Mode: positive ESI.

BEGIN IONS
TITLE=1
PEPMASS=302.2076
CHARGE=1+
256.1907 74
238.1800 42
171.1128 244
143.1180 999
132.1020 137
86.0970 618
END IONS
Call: Likely formula C14H27N3O4 ([M+H]+, ion C14H28N3O4+). Estimated probability 0.97. tR 230 s.
Fragment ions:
m/z 171.1128 C8H15N2O2+
m/z 143.1180 C7H15N2O+
m/z 132.1020 C6H14NO2+
m/z 86.0970 C5H12N+
Chance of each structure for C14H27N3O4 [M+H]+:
0.17 Gly-Ile-Ile, CCC(C)C(NC(=O)C(NC(=O)CN)C(C)CC)C(=O)O
0.05 Gly-Leu-Ile, CCC(C)C(NC(=O)C(CC(C)C)NC(=O)CN)C(=O)O
0.04 Gly-Ile-Leu, CCC(C)C(NC(=O)CN)C(=O)NC(CC(C)C)C(=O)O
0.74 not listed

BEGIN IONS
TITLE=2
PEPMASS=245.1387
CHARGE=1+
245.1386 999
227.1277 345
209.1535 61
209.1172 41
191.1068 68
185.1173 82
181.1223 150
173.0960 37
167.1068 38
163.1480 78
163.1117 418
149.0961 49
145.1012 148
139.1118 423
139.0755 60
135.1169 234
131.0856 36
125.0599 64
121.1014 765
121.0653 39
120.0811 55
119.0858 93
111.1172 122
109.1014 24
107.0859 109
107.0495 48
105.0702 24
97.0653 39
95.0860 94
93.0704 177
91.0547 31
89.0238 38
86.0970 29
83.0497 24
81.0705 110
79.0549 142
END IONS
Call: Likely formula C12H20O5 ([M+H]+, ion C12H21O5+). Estimated probability 0.93. tR 238 s.
Fragment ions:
m/z 245.1386 C12H21O5+ precursor
m/z 227.1277 C12H19O4+
m/z 209.1172 C12H17O3+
m/z 191.1068 C12H15O2+
m/z 185.1173 C10H17O3+
m/z 181.1223 C11H17O2+
m/z 173.0960 C12H13O+
m/z 167.1068 C10H15O2+
m/z 163.1117 C11H15O+
m/z 149.0961 C10H13O+
m/z 145.1012 C11H13+
m/z 139.1118 C9H15O+
m/z 139.0755 C8H11O2+
m/z 135.1169 C10H15+
m/z 131.0856 C10H11+
m/z 125.0599 C7H9O2+
m/z 121.1014 C9H13+
m/z 121.0653 C8H9O+
m/z 119.0858 C9H11+
m/z 111.1172 C8H15+
m/z 107.0859 C8H11+
m/z 107.0495 C7H7O+
m/z 97.0653 C6H9O+
m/z 95.0860 C7H11+
m/z 93.0704 C7H9+
m/z 91.0547 C7H7+
m/z 89.0238 C3H5O3+
m/z 81.0705 C6H9+
m/z 79.0549 C6H7+
Chance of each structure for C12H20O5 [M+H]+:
0.06 Pandangolide 1a, CC1CCCCCC(O)C(=O)C(O)CC(=O)O1
0.05 6-[5-(carboxymethyl)oxolan-2-yl]hexanoic acid, O=C(O)CCCCCC1CCC(CC(=O)O)O1
0.03 O=C(O)CCCCCCCC1OC(=O)CC1O
0.86 not listed

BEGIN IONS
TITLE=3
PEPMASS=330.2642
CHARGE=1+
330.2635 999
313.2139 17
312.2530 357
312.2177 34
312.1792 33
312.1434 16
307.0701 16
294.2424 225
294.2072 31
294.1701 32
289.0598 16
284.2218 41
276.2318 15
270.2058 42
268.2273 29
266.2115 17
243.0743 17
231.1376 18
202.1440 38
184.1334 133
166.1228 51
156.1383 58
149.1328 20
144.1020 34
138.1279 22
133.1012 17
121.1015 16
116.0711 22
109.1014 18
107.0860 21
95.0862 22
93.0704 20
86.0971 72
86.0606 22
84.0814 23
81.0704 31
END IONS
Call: Likely formula C18H35NO4 ([M+H]+, ion C18H36NO4+). Estimated probability 0.77. tR 270 s.
Fragment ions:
m/z 330.2635 C18H36NO4+ precursor
m/z 312.2530 C18H34NO3+
m/z 294.2424 C18H32NO2+
m/z 284.2218 C16H30NO3+
m/z 276.2318 C18H30NO+
m/z 270.2058 C15H28NO3+
m/z 268.2273 C16H30NO2+
m/z 266.2115 C16H28NO2+
m/z 202.1440 C10H20NO3+
m/z 184.1334 C10H18NO2+
m/z 166.1228 C10H16NO+
m/z 156.1383 C9H18NO+
m/z 149.1328 C11H17+
m/z 144.1020 C7H14NO2+
m/z 138.1279 C9H16N+
m/z 133.1012 C10H13+
m/z 121.1015 C9H13+
m/z 116.0711 C5H10NO2+
m/z 109.1014 C8H13+
m/z 107.0860 C8H11+
m/z 95.0862 C7H11+
m/z 93.0704 C7H9+
m/z 86.0971 C5H12N+
m/z 86.0606 C4H8NO+
m/z 84.0814 C5H10N+
m/z 81.0704 C6H9+

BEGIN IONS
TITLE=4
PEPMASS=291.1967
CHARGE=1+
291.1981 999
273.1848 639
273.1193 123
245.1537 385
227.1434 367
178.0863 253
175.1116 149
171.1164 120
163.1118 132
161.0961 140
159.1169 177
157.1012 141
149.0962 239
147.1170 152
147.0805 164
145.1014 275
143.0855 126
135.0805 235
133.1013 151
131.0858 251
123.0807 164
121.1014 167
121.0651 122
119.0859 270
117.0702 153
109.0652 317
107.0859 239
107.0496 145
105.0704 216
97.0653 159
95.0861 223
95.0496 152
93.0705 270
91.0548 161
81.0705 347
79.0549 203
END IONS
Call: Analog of 8-[3-oxo-2-[(E)-pent-2-enyl]cyclopenten-1-yl]octanoic acid (CCC=CCC1=C(CCCCCCCC(=O)O)CCC1=O); mass difference -2.0157, -H2. 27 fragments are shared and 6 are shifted. Likely C18H26O3, observed as [M+H]+. The scaffold is a hypothesis. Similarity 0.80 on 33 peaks. tR 279 s.
Fragment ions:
m/z 291.1981 C18H27O3+ precursor
m/z 273.1848 C18H25O2+
m/z 175.1116 C12H15O+
m/z 171.1164 C13H15+
m/z 163.1118 C11H15O+
m/z 161.0961 C11H13O+
m/z 159.1169 C12H15+
m/z 157.1012 C12H13+
m/z 149.0962 C10H13O+
m/z 147.1170 C11H15+
m/z 147.0805 C10H11O+
m/z 145.1014 C11H13+
m/z 143.0855 C11H11+
m/z 135.0805 C9H11O+
m/z 133.1013 C10H13+
m/z 131.0858 C10H11+
m/z 123.0807 C8H11O+
m/z 121.1014 C9H13+
m/z 121.0651 C8H9O+
m/z 119.0859 C9H11+
m/z 117.0702 C9H9+
m/z 109.0652 C7H9O+
m/z 107.0859 C8H11+
m/z 107.0496 C7H7O+
m/z 105.0704 C8H9+
m/z 97.0653 C6H9O+
m/z 95.0861 C7H11+
m/z 95.0496 C6H7O+
m/z 93.0705 C7H9+
m/z 91.0548 C7H7+
m/z 81.0705 C6H9+
m/z 79.0549 C6H7+

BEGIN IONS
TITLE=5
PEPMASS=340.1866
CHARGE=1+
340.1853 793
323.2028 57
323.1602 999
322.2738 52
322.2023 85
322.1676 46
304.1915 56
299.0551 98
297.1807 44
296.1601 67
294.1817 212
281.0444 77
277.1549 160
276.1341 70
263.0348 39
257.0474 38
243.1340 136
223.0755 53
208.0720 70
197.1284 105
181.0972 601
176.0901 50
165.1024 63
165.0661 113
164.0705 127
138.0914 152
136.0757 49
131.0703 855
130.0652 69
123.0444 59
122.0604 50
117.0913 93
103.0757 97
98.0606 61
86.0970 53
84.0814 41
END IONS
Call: Likely formula C16H25N3O5 ([M+H]+, ion C16H26N3O5+). Estimated probability 0.71. tR 283 s.
Fragment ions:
m/z 340.1853 C16H26N3O5+ precursor
m/z 323.1602 C16H23N2O5+
m/z 297.1807 C15H25N2O4+
m/z 296.1601 C14H22N3O4+
m/z 294.1817 C15H24N3O3+
m/z 277.1549 C15H21N2O3+
m/z 276.1341 C14H18N3O3+
m/z 243.1340 C11H19N2O4+
m/z 208.0720 C9H10N3O3+
m/z 197.1284 C10H17N2O2+
m/z 181.0972 C9H13N2O2+
m/z 165.1024 C9H13N2O+
m/z 165.0661 C8H9N2O2+
m/z 164.0705 C9H10NO2+
m/z 138.0914 C8H12NO+
m/z 136.0757 C8H10NO+
m/z 131.0703 C6H11O3+
m/z 130.0652 C9H8N+
m/z 123.0444 C7H7O2+
m/z 122.0604 C7H8NO+
m/z 117.0913 C6H13O2+
m/z 103.0757 C5H11O2+
m/z 98.0606 C5H8NO+
m/z 86.0970 C5H12N+
m/z 84.0814 C5H10N+

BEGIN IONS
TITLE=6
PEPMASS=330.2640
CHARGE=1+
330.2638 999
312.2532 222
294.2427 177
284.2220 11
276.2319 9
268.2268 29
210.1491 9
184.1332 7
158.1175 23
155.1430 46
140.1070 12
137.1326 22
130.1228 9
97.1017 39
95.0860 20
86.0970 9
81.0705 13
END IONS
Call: Likely formula C18H35NO4 ([M+H]+, ion C18H36NO4+). Estimated probability 0.85. tR 259 s.
Fragment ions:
m/z 330.2638 C18H36NO4+ precursor
m/z 312.2532 C18H34NO3+
m/z 294.2427 C18H32NO2+
m/z 284.2220 C16H30NO3+
m/z 276.2319 C18H30NO+
m/z 268.2268 C16H30NO2+
m/z 158.1175 C8H16NO2+
m/z 155.1430 C10H19O+
m/z 140.1070 C8H14NO+
m/z 137.1326 C10H17+
m/z 130.1228 C7H16NO+
m/z 97.1017 C7H13+
m/z 95.0860 C7H11+
m/z 86.0970 C5H12N+
m/z 81.0705 C6H9+

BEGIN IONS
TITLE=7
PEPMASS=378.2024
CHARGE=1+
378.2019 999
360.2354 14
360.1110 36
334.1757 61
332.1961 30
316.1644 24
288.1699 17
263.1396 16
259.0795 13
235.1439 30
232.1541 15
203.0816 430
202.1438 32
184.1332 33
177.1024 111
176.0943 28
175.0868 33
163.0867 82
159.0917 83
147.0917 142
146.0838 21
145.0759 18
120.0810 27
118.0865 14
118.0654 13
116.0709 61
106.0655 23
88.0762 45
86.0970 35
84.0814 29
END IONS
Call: Best ion formula, uncertain: C19H28N3O5+. Another ion of the same compound would help confirm this. Estimated probability 0.65. tR 229 s.
Fragment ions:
m/z 378.2019 C19H28N3O5+ precursor
m/z 334.1757 C17H24N3O4+
m/z 332.1961 C18H26N3O3+
m/z 288.1699 C16H22N3O2+
m/z 235.1439 C13H19N2O2+
m/z 203.0816 C11H11N2O2+
m/z 202.1438 C10H20NO3+
m/z 184.1332 C10H18NO2+
m/z 177.1024 C10H13N2O+
m/z 175.0868 C10H11N2O+
m/z 163.0867 C9H11N2O+
m/z 159.0917 C10H11N2+
m/z 147.0917 C9H11N2+
m/z 145.0759 C9H9N2+
m/z 120.0810 C8H10N+
m/z 116.0709 C5H10NO2+
m/z 106.0655 C7H8N+
m/z 88.0762 C4H10NO+
m/z 86.0970 C5H12N+
m/z 84.0814 C5H10N+

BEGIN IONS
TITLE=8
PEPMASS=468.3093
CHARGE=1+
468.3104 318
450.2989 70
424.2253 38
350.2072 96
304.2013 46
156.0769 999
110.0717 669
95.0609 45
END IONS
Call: Likely formula C24H41N3O6 ([M+H]+, ion C24H42N3O6+). Estimated probability 0.95. tR 287 s.
Fragment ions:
m/z 468.3104 C24H42N3O6+ precursor
m/z 350.2072 C18H28N3O4+
m/z 304.2013 C17H26N3O2+
m/z 156.0769 C6H10N3O2+
m/z 110.0717 C5H8N3+
m/z 95.0609 C5H7N2+

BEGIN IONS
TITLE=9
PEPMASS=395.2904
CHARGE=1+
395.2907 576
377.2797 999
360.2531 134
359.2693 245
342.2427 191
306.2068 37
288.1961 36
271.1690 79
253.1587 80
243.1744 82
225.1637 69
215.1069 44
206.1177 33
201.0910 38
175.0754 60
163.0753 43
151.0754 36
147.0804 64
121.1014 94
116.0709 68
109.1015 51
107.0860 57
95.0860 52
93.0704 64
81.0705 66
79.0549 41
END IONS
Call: Likely formula C22H38N2O4 ([M+H]+, ion C22H39N2O4+). Estimated probability 0.92. tR 283 s.
Fragment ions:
m/z 395.2907 C22H39N2O4+ precursor
m/z 377.2797 C22H37N2O3+
m/z 360.2531 C22H34NO3+
m/z 359.2693 C22H35N2O2+
m/z 342.2427 C22H32NO2+
m/z 215.1069 C14H15O2+
m/z 175.0754 C11H11O2+
m/z 163.0753 C10H11O2+
m/z 147.0804 C10H11O+
m/z 121.1014 C9H13+
m/z 116.0709 C5H10NO2+
m/z 109.1015 C8H13+
m/z 107.0860 C8H11+
m/z 95.0860 C7H11+
m/z 93.0704 C7H9+
m/z 81.0705 C6H9+
m/z 79.0549 C6H7+

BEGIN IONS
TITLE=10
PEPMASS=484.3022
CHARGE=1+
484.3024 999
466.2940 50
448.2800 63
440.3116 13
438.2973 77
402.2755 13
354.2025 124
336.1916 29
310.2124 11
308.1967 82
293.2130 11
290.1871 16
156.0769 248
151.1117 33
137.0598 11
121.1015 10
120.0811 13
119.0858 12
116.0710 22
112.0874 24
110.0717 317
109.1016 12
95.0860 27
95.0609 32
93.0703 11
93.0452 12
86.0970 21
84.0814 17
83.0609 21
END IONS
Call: Best ion formula, uncertain: C24H42N3O7+. Another ion of the same compound would help confirm this. Estimated probability 0.63. tR 277 s.
Fragment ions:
m/z 484.3024 C24H42N3O7+ precursor
m/z 448.2800 C24H38N3O5+
m/z 438.2973 C23H40N3O5+
m/z 402.2755 C23H36N3O3+
m/z 354.2025 C17H28N3O5+
m/z 336.1916 C17H26N3O4+
m/z 308.1967 C16H26N3O3+
m/z 290.1871 C16H24N3O2+
m/z 156.0769 C6H10N3O2+
m/z 151.1117 C10H15O+
m/z 120.0811 C8H10N+
m/z 116.0710 C5H10NO2+
m/z 112.0874 C5H10N3+
m/z 110.0717 C5H8N3+
m/z 95.0860 C7H11+
m/z 95.0609 C5H7N2+
m/z 86.0970 C5H12N+
m/z 84.0814 C5H10N+
m/z 83.0609 C4H7N2+

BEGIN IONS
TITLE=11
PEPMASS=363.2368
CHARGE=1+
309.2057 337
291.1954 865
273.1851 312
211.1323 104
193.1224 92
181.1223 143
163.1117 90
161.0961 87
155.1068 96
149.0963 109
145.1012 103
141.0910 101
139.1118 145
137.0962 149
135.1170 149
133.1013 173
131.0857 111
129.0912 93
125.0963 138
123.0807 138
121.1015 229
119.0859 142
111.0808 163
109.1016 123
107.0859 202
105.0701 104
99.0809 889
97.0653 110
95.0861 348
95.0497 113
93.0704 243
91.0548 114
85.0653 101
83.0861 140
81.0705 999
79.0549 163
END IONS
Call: Likely formula C18H34O7 ([M+H]+, ion C18H35O7+). Estimated probability 0.97. tR 276 s.
Fragment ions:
m/z 309.2057 C18H29O4+
m/z 291.1954 C18H27O3+
m/z 273.1851 C18H25O2+
m/z 193.1224 C12H17O2+
m/z 181.1223 C11H17O2+
m/z 163.1117 C11H15O+
m/z 161.0961 C11H13O+
m/z 155.1068 C9H15O2+
m/z 149.0963 C10H13O+
m/z 145.1012 C11H13+
m/z 141.0910 C8H13O2+
m/z 139.1118 C9H15O+
m/z 137.0962 C9H13O+
m/z 135.1170 C10H15+
m/z 133.1013 C10H13+
m/z 131.0857 C10H11+
m/z 129.0912 C7H13O2+
m/z 125.0963 C8H13O+
m/z 123.0807 C8H11O+
m/z 121.1015 C9H13+
m/z 119.0859 C9H11+
m/z 111.0808 C7H11O+
m/z 109.1016 C8H13+
m/z 107.0859 C8H11+
m/z 105.0701 C8H9+
m/z 99.0809 C6H11O+
m/z 97.0653 C6H9O+
m/z 95.0861 C7H11+
m/z 95.0497 C6H7O+
m/z 93.0704 C7H9+
m/z 91.0548 C7H7+
m/z 85.0653 C5H9O+
m/z 83.0861 C6H11+
m/z 81.0705 C6H9+
m/z 79.0549 C6H7+

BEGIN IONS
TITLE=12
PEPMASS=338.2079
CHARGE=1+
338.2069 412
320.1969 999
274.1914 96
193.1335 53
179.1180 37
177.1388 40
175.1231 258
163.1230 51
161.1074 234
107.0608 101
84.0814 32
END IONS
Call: Likely formula C17H27N3O4 ([M+H]+, ion C17H28N3O4+). Estimated probability 0.86. tR 231 s.
Fragment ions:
m/z 338.2069 C17H28N3O4+ precursor
m/z 320.1969 C17H26N3O3+
m/z 274.1914 C16H24N3O+
m/z 193.1335 C11H17N2O+
m/z 177.1388 C11H17N2+
m/z 175.1231 C11H15N2+
m/z 163.1230 C10H15N2+
m/z 161.1074 C10H13N2+
m/z 107.0608 C6H7N2+

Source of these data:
Organism: Mus musculus
Instrument: Q Exactive
Preparation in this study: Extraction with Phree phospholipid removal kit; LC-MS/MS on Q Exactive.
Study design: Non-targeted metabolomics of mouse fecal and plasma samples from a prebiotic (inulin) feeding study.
Treatment: inulin prebiotic
Material: feces
Extract: Phree phospholipid removal kit
Study: Plasma and Fecal Samples
Accession: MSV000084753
